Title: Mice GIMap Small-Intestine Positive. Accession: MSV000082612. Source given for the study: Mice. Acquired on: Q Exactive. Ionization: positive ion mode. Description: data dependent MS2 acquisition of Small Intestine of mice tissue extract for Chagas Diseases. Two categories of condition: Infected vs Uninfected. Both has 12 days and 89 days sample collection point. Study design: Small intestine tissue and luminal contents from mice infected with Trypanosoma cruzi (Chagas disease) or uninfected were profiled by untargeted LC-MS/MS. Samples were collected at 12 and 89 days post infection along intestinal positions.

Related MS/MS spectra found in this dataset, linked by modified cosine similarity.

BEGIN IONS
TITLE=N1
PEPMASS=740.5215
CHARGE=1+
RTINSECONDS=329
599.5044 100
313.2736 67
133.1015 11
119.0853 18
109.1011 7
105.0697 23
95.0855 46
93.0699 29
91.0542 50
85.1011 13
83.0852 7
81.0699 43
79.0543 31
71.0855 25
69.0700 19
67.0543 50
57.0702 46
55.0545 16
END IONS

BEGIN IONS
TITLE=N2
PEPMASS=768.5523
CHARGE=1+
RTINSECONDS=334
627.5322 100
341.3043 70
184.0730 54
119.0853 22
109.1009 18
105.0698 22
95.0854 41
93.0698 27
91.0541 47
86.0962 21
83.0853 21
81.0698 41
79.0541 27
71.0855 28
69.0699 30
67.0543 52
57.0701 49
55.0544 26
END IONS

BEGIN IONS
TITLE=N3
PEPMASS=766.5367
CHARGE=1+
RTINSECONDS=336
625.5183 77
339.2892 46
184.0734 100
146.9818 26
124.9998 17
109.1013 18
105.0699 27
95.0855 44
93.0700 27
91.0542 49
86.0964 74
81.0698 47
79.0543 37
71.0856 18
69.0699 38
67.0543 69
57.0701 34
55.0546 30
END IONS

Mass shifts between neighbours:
N1 to N2: +28.0308, +C2H4
N3 to N2: +2.0156, +H2

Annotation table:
N1: Level 3: PE 36:4 | C41H74NO8P | [M+H]+. Sum composition; the individual chains are not resolved.
N2: Composition C43H79NO8P+; not identified further. Class: Glycerophospholipids.
N3: Composition C43H77NO8P+; not identified further. Class: Glycerophospholipids.
